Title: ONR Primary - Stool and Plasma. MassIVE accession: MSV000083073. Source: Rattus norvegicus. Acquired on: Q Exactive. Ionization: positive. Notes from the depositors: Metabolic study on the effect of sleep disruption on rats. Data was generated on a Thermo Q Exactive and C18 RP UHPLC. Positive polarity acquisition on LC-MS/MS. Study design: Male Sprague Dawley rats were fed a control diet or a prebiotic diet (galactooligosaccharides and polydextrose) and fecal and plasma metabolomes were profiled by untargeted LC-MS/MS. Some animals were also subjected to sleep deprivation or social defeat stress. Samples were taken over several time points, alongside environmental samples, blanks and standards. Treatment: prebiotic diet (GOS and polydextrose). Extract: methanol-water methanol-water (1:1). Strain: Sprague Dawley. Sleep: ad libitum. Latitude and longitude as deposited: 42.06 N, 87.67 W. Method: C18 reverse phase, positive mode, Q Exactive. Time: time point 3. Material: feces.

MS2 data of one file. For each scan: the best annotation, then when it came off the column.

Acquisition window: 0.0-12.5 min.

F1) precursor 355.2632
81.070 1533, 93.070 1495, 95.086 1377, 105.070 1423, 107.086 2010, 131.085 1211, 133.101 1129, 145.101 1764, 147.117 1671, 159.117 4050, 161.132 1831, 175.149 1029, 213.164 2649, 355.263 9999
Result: The ion is C24H35O2+. Class: Steroids and steroid derivatives. Confidence 1.00. Eluted at 4.1 min.
Fragment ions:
- 355.263 = C24H35O2+ (precursor)
- 213.164 = C16H21+
- 175.149 = C13H19+
- 161.132 = C12H17+
- 159.117 = C12H15+
- 147.117 = C11H15+
- 145.101 = C11H13+
- 133.101 = C10H13+
- 131.085 = C10H11+
- 107.086 = C8H11+
- 105.070 = C8H9+
- 95.086 = C7H11+
- 93.070 = C7H9+
- 81.070 = C6H9+

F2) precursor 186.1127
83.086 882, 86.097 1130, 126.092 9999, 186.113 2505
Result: Ion C9H16NO3+, likely [M+H]+ of C9H15NO3; structure open. Confidence 0.93. Eluted at 2.6 min.
Fragment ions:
- 186.113 = C9H16NO3+ (precursor)
- 126.092 = C7H12NO+ (loss of C2H4O2)
- 86.097 = C5H12N+
- 83.086 = C6H11+

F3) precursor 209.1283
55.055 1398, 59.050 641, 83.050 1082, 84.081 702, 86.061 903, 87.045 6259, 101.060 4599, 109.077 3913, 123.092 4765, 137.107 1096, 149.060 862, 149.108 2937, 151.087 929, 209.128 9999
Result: The ion is C11H17N2O2+. Confidence 0.97. Eluted at 0.4 min.
Fragment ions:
- 209.128 = C11H17N2O2+ (precursor)
- 151.087 = C8H11N2O+ (loss of C3H6O)
- 149.108 = C9H13N2+ (loss of C2H4O2)
- 149.060 = C9H9O2+ (loss of C2H8N2)
- 137.107 = C8H13N2+ (loss of C3H4O2)
- 123.092 = C7H11N2+ (loss of C4H6O2)
- 109.077 = C6H9N2+
- 101.060 = C5H9O2+
- 87.045 = C4H7O2+
- 86.061 = C4H8NO+
- 84.081 = C5H10N+
- 83.050 = C5H7O+
- 59.050 = C3H7O+
- 55.055 = C4H7+

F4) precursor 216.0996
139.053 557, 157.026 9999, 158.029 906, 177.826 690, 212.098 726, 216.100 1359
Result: The ion is C11H15NNaO2+. Another ion of the same compound would help confirm this. Confidence 0.98. Eluted at 3.8 min.
Fragment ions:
- 216.100 = C11H15NNaO2+ (precursor)
- 157.026 = C8H6NaO2+ (loss of C3H9N)

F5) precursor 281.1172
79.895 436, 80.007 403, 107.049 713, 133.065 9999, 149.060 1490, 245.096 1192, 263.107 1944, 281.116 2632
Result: The ion is C18H17O3+. Class: Furanoid lignans. Confidence 0.98. Eluted at 4.2 min.
Fragment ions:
- 281.116 = C18H17O3+ (precursor)
- 263.107 = C18H15O2+ (loss of H2O)
- 245.096 = C18H13O+ (loss of 2 H2O)
- 149.060 = C9H9O2+
- 133.065 = C9H9O+
- 107.049 = C7H7O+
Candidates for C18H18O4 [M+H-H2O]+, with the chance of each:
- Enterolactone, O=C1OCC(Cc2cccc(O)c2)C1Cc1cccc(O)c1 (0.30)
- none of these (0.70)

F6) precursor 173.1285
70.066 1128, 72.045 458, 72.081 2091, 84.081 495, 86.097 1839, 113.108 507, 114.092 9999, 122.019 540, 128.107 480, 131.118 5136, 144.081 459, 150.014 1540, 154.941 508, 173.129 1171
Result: The ion is C8H17N2O2+. Class: Carboxylic acids and derivatives. May be an in-source fragment. Confidence 1.00. Eluted at 0.5 min.
Fragment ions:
- 173.129 = C8H17N2O2+ (precursor)
- 131.118 = C6H15N2O+ (loss of C2H2O)
- 128.107 = C7H14NO+ (loss of CH3NO)
- 114.092 = C6H12NO+ (loss of C2H5NO)
- 113.108 = C6H13N2+ (loss of C2H4O2)
- 86.097 = C5H12N+ (loss of C3H5NO2)
- 84.081 = C5H10N+ (loss of C3H7NO2)
- 72.081 = C4H10N+
- 72.045 = C3H6NO+
- 70.066 = C4H8N+

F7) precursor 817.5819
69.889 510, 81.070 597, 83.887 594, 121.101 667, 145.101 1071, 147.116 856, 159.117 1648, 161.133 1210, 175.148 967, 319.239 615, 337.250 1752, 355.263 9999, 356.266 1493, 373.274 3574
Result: The ion is C48H81O10+. Class: Steroids and steroid derivatives. Confidence 1.00. Eluted at 4.5 min.
Fragment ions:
- 373.274 = C24H37O3+
- 355.263 = C24H35O2+
- 175.148 = C13H19+
- 161.133 = C12H17+
- 159.117 = C12H15+
- 147.116 = C11H15+
- 145.101 = C11H13+
- 121.101 = C9H13+
- 81.070 = C6H9+
Candidates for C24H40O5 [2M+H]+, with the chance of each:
- Muricholic acid, CC(CCC(=O)O)C1CCC2C3C(O)C(O)C4CC(O)CCC4(C)C3CCC12C (0.30)
- none of these (0.70)

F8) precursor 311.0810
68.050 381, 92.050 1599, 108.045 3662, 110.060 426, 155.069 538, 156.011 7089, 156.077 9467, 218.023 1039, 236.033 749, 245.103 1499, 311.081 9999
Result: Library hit: Sulfadimethoxine; C12H14N4O4S; [M+H]+; COc1cc(NS(=O)(=O)c2ccc(N)cc2)nc(OC)n1. Ambiguous: Sulfadoxine (COc1ncnc(NS(=O)(=O)c2ccc(N)cc2)c1OC) fits too. Belongs to Benzenoids > Benzene and substituted derivatives. Eluted at 3.6 min.
Fragment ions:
- 311.081 = C12H15N4O4S+ (precursor)
- 245.103 = C12H13N4O2+ (loss of H2O2S)
- 218.023 = C6H8N3O4S+ (loss of C6H7N)
- 156.077 = C6H10N3O2+
- 156.011 = C6H6NO2S+
- 110.060 = C6H8NO+
- 108.045 = C6H6NO+
- 92.050 = C6H6N+

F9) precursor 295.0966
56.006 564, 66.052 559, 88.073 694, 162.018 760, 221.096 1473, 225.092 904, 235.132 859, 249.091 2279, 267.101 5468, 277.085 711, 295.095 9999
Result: The ion is C18H15O4+. Confidence 1.00. Eluted at 3.4 min.
Fragment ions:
- 295.095 = C18H15O4+ (precursor)
- 267.101 = C17H15O3+ (loss of CO)
- 249.091 = C17H13O2+ (loss of CH2O2)
- 225.092 = C15H13O2+ (loss of C3H2O2)
- 221.096 = C16H13O+ (loss of C2H2O3)

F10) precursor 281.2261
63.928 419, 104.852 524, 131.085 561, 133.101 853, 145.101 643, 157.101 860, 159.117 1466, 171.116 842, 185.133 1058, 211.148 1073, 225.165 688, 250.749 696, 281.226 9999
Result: The ion is C21H29+. Confidence 0.99. Eluted at 4.0 min.
Fragment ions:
- 281.226 = C21H29+ (precursor)
- 225.165 = C17H21+ (loss of C4H8)
- 211.148 = C16H19+ (loss of C5H10)
- 185.133 = C14H17+ (loss of C7H12)
- 159.117 = C12H15+
- 157.101 = C12H13+
- 145.101 = C11H13+
- 133.101 = C10H13+
- 131.085 = C10H11+

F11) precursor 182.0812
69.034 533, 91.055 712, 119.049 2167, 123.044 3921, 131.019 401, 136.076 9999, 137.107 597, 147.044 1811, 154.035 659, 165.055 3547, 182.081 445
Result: C9H11NO3, seen as [M+H]+. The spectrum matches Tyrosine, NC(Cc1ccc(O)cc1)C(=O)O (MSI level 2). Eluted at 0.4 min.
Fragment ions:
- 182.081 = C9H12NO3+ (precursor)
- 165.055 = C9H9O3+ (loss of NH3)
- 147.044 = C9H7O2+ (loss of H2O + NH3)
- 136.076 = C8H10NO+ (loss of CH2O2)
- 123.044 = C7H7O2+ (loss of C2H5NO)
- 119.049 = C8H7O+ (loss of CH5NO2)
- 91.055 = C7H7+ (loss of C2H5NO3)

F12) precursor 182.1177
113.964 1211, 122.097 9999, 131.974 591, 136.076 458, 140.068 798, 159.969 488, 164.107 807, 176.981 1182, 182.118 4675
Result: Ion C10H16NO2+, likely [M+H]+ of C10H15NO2; structure open. Confidence 0.96. Eluted at 4.1 min.
Fragment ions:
- 182.118 = C10H16NO2+ (precursor)
- 164.107 = C10H14NO+ (loss of H2O)
- 136.076 = C8H10NO+ (loss of C2H6O)
- 122.097 = C8H12N+ (loss of C2H4O2)

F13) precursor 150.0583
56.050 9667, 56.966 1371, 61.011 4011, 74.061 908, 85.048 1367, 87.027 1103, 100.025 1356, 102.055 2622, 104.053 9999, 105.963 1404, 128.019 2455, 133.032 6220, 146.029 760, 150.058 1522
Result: [M+H]+ of C5H11NO2S: Methionine, CSCCC(N)C(=O)O. Confidence 0.97. Eluted at 0.4 min.
Fragment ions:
- 150.058 = C5H12NO2S+ (precursor)
- 133.032 = C5H9O2S+ (loss of NH3)
- 104.053 = C4H10NS+ (loss of CH2O2)
- 102.055 = C4H8NO2+ (loss of CH4S)
- 87.027 = C4H7S+ (loss of CH5NO2)
- 74.061 = C3H8NO+ (loss of C2H4OS)
- 61.011 = C2H5S+ (loss of C3H7NO2)
- 56.050 = C3H6N+ (loss of C2H6O2S)
Candidates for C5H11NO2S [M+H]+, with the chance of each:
- Methionine, CSCCC(N)C(=O)O (0.97)
- none of these (0.03)

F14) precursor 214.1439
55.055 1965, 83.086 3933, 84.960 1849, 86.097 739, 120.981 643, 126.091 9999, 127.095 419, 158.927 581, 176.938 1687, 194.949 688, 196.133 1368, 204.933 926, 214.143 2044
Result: The ion is C11H20NO3+. Confidence 1.00. Eluted at 2.8 min.
Fragment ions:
- 214.143 = C11H20NO3+ (precursor)
- 196.133 = C11H18NO2+ (loss of H2O)
- 126.091 = C7H12NO+ (loss of C4H8O2)
- 86.097 = C5H12N+
- 83.086 = C6H11+
- 55.055 = C4H7+

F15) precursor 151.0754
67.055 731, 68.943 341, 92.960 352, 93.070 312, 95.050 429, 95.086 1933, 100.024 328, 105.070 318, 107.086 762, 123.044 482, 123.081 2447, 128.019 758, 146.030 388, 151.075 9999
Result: The ion is C9H11O2+. Confidence 1.00. Eluted at 4.3 min.
Fragment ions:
- 151.075 = C9H11O2+ (precursor)
- 123.081 = C8H11O+ (loss of CO)
- 123.044 = C7H7O2+ (loss of C2H4)
- 107.086 = C8H11+ (loss of CO2)
- 105.070 = C8H9+ (loss of CH2O2)
- 95.086 = C7H11+ (loss of C2O2)
- 95.050 = C6H7O+ (loss of C3H4O)
- 93.070 = C7H9+ (loss of C2H2O2)
- 67.055 = C5H7+ (loss of C4H4O2)

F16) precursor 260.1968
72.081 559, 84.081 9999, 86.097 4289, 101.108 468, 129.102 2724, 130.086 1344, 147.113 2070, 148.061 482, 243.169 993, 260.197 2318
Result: H-Lys-Leu-OH, CC(C)CC(NC(=O)C(N)CCCCN)C(=O)O or a close isomer (C12H25N3O3, [M+H]+). Confidence 0.93. Eluted at 0.4 min.
Fragment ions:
- 260.197 = C12H26N3O3+ (precursor)
- 147.113 = C6H15N2O2+
- 130.086 = C6H12NO2+
- 129.102 = C6H13N2O+
- 101.108 = C5H13N2+
- 86.097 = C5H12N+
- 84.081 = C5H10N+
- 72.081 = C4H10N+
Candidates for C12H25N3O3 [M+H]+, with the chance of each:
- H-Lys-Leu-OH, CC(C)CC(NC(=O)C(N)CCCCN)C(=O)O (0.42)
- Lysyl-Isoleucine, CCC(C)C(NC(=O)C(N)CCCCN)C(=O)O (0.04)
- none of these (0.54)

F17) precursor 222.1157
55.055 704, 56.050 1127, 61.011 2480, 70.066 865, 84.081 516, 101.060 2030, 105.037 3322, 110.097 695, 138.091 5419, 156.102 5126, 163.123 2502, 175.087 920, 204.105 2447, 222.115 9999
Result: Ion C9H20NO3S+, likely [M+H]+ of C9H19NO3S; structure open. Confidence 0.97. Eluted at 0.5 min.
Fragment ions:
- 222.115 = C9H20NO3S+ (precursor)
- 204.105 = C9H18NO2S+ (loss of H2O)
- 156.102 = C8H14NO2+ (loss of CH6OS)
- 138.091 = C8H12NO+ (loss of CH8O2S)
- 110.097 = C7H12N+
- 105.037 = C4H9OS+
- 101.060 = C5H9O2+
- 84.081 = C5H10N+
- 70.066 = C4H8N+
- 61.011 = C2H5S+
- 56.050 = C3H6N+
- 55.055 = C4H7+

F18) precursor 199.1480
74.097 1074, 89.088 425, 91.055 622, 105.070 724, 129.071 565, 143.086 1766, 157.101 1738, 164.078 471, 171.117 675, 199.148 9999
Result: The ion is C15H19+. Confidence 1.00. Eluted at 4.5 min.
Fragment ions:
- 199.148 = C15H19+ (precursor)
- 171.117 = C13H15+ (loss of C2H4)
- 157.101 = C12H13+ (loss of C3H6)
- 143.086 = C11H11+ (loss of C4H8)
- 129.071 = C10H9+ (loss of C5H10)
- 105.070 = C8H9+ (loss of C7H10)
- 91.055 = C7H7+

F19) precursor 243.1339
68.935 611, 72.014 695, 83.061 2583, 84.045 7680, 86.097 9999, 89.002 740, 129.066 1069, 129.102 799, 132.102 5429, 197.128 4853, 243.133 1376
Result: The ion is C11H19N2O4+. Class: Carboxylic acids and derivatives. Confidence 1.00. Eluted at 0.6 min.
Fragment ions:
- 243.133 = C11H19N2O4+ (precursor)
- 197.128 = C10H17N2O2+ (loss of CH2O2)
- 132.102 = C6H14NO2+
- 129.102 = C6H13N2O+
- 129.066 = C5H9N2O2+
- 86.097 = C5H12N+
- 84.045 = C4H6NO+
- 83.061 = C4H7N2+

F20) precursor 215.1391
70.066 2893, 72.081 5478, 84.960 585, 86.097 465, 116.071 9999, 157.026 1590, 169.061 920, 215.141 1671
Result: C10H18N2O3, seen as [M+H]+. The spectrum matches Valylproline, CC(C)C(N)C(=O)N1CCCC1C(=O)O (MSI level 2). Class: Carboxylic acids and derivatives. Eluted at 0.5 min.
Fragment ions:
- 215.141 = C10H19N2O3+ (precursor)
- 116.071 = C5H10NO2+ (*N1CCCC1C(=O)O)
- 86.097 = C5H12N+
- 72.081 = C4H10N+ valine immonium
- 70.066 = C4H8N+ pyrrolinium (proline/pyrrolidine immonium)

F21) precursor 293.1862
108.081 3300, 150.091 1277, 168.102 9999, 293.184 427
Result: The ion is C16H25N2O3+. Confidence 0.98. Eluted at 3.1 min.
Fragment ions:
- 293.184 = C16H25N2O3+ (precursor)
- 168.102 = C9H14NO2+
- 150.091 = C9H12NO+
- 108.081 = C7H10N+

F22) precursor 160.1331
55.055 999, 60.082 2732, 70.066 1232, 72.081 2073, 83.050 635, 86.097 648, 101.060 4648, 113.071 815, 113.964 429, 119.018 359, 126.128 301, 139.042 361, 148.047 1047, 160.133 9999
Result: The ion is C8H18NO2+. Confidence 1.00. Eluted at 0.3 min.
Fragment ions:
- 160.133 = C8H18NO2+ (precursor)
- 101.060 = C5H9O2+ (loss of C3H9N)
- 86.097 = C5H12N+ (loss of C3H6O2)
- 83.050 = C5H7O+ (loss of C3H11NO)
- 72.081 = C4H10N+ (loss of C4H8O2)
- 70.066 = C4H8N+ (loss of C4H10O2)
- 60.082 = C3H10N+
- 55.055 = C4H7+

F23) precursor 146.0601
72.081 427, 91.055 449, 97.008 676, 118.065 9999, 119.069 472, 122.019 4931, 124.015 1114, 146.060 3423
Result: The ion is C9H8NO+. Class: Indoles and derivatives. Confidence 1.00. Eluted at 2.9 min.
Fragment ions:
- 146.060 = C9H8NO+ (precursor)
- 118.065 = C8H8N+ (loss of CO)
- 91.055 = C7H7+ (loss of C2HNO)

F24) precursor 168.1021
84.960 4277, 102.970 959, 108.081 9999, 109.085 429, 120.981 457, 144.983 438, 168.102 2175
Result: Ion C9H14NO2+, likely [M+H]+ of C9H13NO2; structure open. Confidence 0.99. Eluted at 3.4 min.
Fragment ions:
- 168.102 = C9H14NO2+ (precursor)
- 108.081 = C7H10N+ (loss of C2H4O2)

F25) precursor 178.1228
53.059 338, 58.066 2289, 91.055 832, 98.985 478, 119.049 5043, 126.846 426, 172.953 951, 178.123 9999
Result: The ion is C11H16NO+. Confidence 1.00. Eluted at 2.3 min.
Fragment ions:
- 178.123 = C11H16NO+ (precursor)
- 119.049 = C8H7O+ (loss of C3H9N)
- 91.055 = C7H7+ (loss of C4H9NO)
- 58.066 = C3H8N+
Candidates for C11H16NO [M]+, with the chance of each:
- (3-formylphenyl)methyl-trimethylazanium, C[N+](C)(C)Cc1cccc(C=O)c1 (0.34)
- (2-formylphenyl)methyl-trimethylazanium, C[N+](C)(C)Cc1ccccc1C=O (0.27)
- trimethyl(phenacyl)azanium, C[N+](C)(C)CC(=O)c1ccccc1 (0.16)
- (4-formylphenyl)methyl-trimethylazanium, C[N+](C)(C)Cc1ccc(C=O)cc1 (0.04)
- none of these (0.19)

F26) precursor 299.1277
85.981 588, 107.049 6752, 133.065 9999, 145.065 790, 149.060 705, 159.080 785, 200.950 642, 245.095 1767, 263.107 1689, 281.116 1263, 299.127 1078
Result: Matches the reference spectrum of Enterolactone. Formula C18H18O4, ion [M+H]+, structure O=C1OCC(Cc2cccc(O)c2)C1Cc1cccc(O)c1. Compound class: Lignans, neolignans and related compounds > Furanoid lignans. Eluted at 4.2 min.
Fragment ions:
- 299.127 = C18H19O4+ (precursor)
- 263.107 = C18H15O2+ (loss of 2 H2O)
- 149.060 = C9H9O2+
- 145.065 = C10H9O+
- 133.065 = C9H9O+
- 107.049 = C7H7O+ (*Cc1cccc(O)c1)

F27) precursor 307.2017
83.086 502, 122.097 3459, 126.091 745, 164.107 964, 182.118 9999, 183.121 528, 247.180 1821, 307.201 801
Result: Ion formula probably C17H27N2O3+. Confidence 0.51. Eluted at 4.1 min.
Fragment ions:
- 307.201 = C17H27N2O3+ (precursor)
- 247.180 = C15H23N2O+ (loss of C2H4O2)
- 182.118 = C10H16NO2+
- 164.107 = C10H14NO+
- 126.091 = C7H12NO+
- 122.097 = C8H12N+
- 83.086 = C6H11+

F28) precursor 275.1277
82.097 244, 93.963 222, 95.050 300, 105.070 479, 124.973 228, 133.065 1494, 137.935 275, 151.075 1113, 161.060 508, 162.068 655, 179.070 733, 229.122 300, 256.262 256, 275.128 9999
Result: The ion is C16H19O4+. Confidence 0.99. Eluted at 4.4 min.
Fragment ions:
- 275.128 = C16H19O4+ (precursor)
- 229.122 = C15H17O2+ (loss of CH2O2)
- 179.070 = C10H11O3+ (loss of C6H8O)
- 162.068 = C10H10O2+•
- 161.060 = C10H9O2+
- 151.075 = C9H11O2+
- 133.065 = C9H9O+
- 105.070 = C8H9+
- 95.050 = C6H7O+

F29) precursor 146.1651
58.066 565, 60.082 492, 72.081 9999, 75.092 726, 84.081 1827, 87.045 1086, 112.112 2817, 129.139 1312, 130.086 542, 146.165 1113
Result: [M+H]+ of C7H19N3: spermidine, NCCCCNCCCN. Class: Organonitrogen compounds. Confidence 0.90. Eluted at 0.3 min.
Fragment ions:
- 146.165 = C7H20N3+ (precursor)
- 129.139 = C7H17N2+ (loss of NH3)
- 75.092 = C3H11N2+ (loss of C4H9N)
- 72.081 = C4H10N+ (*CCCCN)
- 60.082 = C3H10N+ (loss of C4H10N2)
- 58.066 = C3H8N+ (loss of C4H12N2)
Candidates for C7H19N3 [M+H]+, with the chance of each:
- spermidine, NCCCCNCCCN (0.90)
- none of these (0.10)

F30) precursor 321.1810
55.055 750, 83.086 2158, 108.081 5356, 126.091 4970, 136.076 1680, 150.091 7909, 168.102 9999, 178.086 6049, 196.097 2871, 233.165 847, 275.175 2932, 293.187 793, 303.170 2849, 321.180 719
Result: Ion C17H25N2O4+, likely [M+H]+ of C17H24N2O4; structure open. Confidence 0.92. Eluted at 3.7 min.
Fragment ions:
- 321.180 = C17H25N2O4+ (precursor)
- 293.187 = C16H25N2O3+ (loss of CO)
- 233.165 = C14H21N2O+ (loss of C3H4O3)
- 196.097 = C10H14NO3+
- 178.086 = C10H12NO2+
- 168.102 = C9H14NO2+
- 150.091 = C9H12NO+
- 136.076 = C8H10NO+
- 126.091 = C7H12NO+
- 108.081 = C7H10N+
- 83.086 = C6H11+
- 55.055 = C4H7+

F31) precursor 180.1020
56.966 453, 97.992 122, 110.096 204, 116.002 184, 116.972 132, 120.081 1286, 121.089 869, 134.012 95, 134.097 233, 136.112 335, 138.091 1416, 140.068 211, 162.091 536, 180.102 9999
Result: The ion is C10H14NO2+. Confidence 0.99. Eluted at 3.3 min.
Fragment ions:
- 180.102 = C10H14NO2+ (precursor)
- 162.091 = C10H12NO+ (loss of H2O)
- 138.091 = C8H12NO+ (loss of C2H2O)
- 136.112 = C9H14N+ (loss of CO2)
- 134.097 = C9H12N+ (loss of CH2O2)
- 121.089 = C8H11N+•
- 120.081 = C8H10N+ (loss of C2H4O2)
- 110.096 = C7H12N+ (loss of C3H2O2)
